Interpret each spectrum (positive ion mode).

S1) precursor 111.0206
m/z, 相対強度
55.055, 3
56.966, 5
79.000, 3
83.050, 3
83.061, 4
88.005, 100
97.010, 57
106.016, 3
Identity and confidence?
Not annotated. tR 44 s.

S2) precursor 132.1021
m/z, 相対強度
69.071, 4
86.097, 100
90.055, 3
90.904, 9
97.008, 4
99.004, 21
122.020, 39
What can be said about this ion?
Likely formula C6H13NO2 ([M+H]+, ion C6H14NO2+). Class: Carboxylic acids and derivatives. tR 45 s.
Candidates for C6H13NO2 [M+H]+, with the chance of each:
  Leucine, CC(C)CC(N)C(=O)O: 25%
  Isoleucine, CCC(C)C(N)C(=O)O: 13%
  Norleucine, CCCCC(N)C(=O)O: 3%
  something else: 59%

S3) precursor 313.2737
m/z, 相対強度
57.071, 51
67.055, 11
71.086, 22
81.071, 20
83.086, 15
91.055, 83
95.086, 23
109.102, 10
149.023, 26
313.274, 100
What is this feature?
The ion is C19H37O3+. tR 46 s.

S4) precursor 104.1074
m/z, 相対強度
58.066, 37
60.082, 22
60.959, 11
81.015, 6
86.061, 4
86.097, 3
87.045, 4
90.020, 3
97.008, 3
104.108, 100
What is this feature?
The ion is C5H14NO+. tR 46 s.

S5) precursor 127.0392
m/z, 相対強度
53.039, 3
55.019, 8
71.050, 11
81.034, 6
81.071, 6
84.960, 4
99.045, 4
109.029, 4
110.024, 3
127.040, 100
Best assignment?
The ion is C6H7O3+. tR 49 s.

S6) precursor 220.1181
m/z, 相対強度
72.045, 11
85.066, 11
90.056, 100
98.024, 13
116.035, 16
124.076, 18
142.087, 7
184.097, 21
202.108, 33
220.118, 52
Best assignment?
Level 2: pantothenic acid | C9H17NO5 | [M+H]+ | CC(C)(CO)C(O)C(=O)NCCC(=O)O. tR 50 s.

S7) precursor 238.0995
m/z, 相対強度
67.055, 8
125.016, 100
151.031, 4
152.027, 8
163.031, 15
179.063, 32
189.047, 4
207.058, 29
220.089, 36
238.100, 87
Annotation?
Neutral formula C13H16ClNO ([M+H]+); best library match Ketamine, SMILES CNC1(c2ccccc2Cl)CCCCC1=O. No standard was run, so an isomer is possible. tR 51 s.

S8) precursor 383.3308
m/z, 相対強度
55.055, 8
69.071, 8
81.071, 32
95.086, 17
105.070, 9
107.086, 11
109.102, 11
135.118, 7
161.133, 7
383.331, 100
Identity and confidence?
The ion is C27H43O+. Class: Steroids and steroid derivatives. tR 54 s.

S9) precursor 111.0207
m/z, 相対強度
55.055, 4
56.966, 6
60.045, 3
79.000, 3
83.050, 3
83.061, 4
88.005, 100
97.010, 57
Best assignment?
Unassigned. tR 55 s.

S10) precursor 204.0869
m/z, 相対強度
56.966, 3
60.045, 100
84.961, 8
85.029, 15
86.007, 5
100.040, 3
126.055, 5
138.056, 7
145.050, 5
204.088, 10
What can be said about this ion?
The ion is C8H14NO5+. tR 62 s.
Candidates, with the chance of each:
  N-Acetyl-glucopyranosylamine, CC(=O)NC1OC(CO)C(O)C(O)C1O as [M+H-H2O]+: 8%
  CC1=NC2C(O1)OC(CO)C(O)C2O as [M+H]+: 3%
  CC(=O)NC1C2OCC(O2)C(O)C1O as [M+H]+: 3%
  something else: 86%

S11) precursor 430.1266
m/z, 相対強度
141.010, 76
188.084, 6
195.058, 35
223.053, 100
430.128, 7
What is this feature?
Unknown. tR 63 s.

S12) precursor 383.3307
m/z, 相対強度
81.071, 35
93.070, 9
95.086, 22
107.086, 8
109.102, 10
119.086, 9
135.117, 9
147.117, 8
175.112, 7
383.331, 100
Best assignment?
Unknown. tR 66 s.

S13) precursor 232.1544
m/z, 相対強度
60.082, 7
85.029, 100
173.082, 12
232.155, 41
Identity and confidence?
acylcarnitine; CAR 4:0; C11H21NO4; [M+H]+. The spectrum gives chain length, not branching or attachment site. tR 66 s.

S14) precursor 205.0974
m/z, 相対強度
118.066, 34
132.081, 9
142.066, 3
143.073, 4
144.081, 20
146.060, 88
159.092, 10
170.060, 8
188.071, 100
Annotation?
[M+H]+ of Tryptophan (C11H12N2O2); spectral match. NC(Cc1c[nH]c2ccccc12)C(=O)O. Class: Organoheterocyclic compounds > Indoles and derivatives. tR 71 s.

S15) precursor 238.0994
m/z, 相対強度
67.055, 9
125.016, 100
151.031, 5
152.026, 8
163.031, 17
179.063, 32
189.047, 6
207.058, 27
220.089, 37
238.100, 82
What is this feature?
Ketamine, CNC1(c2ccccc2Cl)CCCCC1=O; C13H16ClNO, [M+H]+. No standard was run. Class: Benzene and substituted derivatives. tR 74 s.
Candidates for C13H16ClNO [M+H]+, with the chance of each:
  Ketamine, CNC1(c2ccccc2Cl)CCCCC1=O: 96%
  something else: 4%

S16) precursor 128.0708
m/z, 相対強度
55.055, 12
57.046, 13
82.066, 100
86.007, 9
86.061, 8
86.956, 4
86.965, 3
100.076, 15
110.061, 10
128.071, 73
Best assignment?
The ion is C6H10NO2+. tR 75 s.

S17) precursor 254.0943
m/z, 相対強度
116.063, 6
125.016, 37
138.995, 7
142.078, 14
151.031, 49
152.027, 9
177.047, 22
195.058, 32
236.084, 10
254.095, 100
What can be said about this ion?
Likely formula C13H16ClNO2 ([M+H]+, ion C13H17ClNO2+). Class: Benzene and substituted derivatives. tR 78 s.
Candidates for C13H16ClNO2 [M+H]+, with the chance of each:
  Cyclohexanone, 2-(2-chlorophenyl)-6-hydroxy-2-(methylamino), CNC1(c2ccccc2Cl)CCCC(O)C1=O: 35%
  4-Hydroxyketamine, CNC1(c2ccccc2Cl)CC(O)CCC1=O: 12%
  CNC1(c2ccccc2Cl)CCC(O)CC1=O: 11%
  something else: 42%

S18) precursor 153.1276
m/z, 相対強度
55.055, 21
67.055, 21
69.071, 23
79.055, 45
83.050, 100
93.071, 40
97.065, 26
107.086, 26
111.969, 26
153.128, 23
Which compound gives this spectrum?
The ion is C10H17O+. tR 85 s.

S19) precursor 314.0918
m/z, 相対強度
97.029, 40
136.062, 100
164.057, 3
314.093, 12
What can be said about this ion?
C11H15N5O4S, seen as [M+H]+. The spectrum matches 5'-Deoxy-5'-(methylsulfinyl)adenosine, CS(=O)CC1OC(n2cnc3c(N)ncnc32)C(O)C1O (MSI level 2). tR 92 s.

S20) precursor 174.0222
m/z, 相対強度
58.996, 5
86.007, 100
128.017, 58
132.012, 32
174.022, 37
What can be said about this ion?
Likely formula C6H7NO3S ([M+H]+, ion C6H8NO3S+). tR 92 s.
Candidates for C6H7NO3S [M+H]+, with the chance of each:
  CC(=O)C1=NC(C(=O)O)CS1 (in silico): 21%
  7-oxo-4-thia-1-azabicyclo[3.2.0]heptane-2-carboxylic acid, O=C(O)C1CSC2CC(=O)N21: 7%
  something else: 72%

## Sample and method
Instrument: Q Exactive Plus
Sample metadata: run type: pooled QC; method: C8 reverse phase, positive polarity, ddMS2, Q Exactive Plus
Title: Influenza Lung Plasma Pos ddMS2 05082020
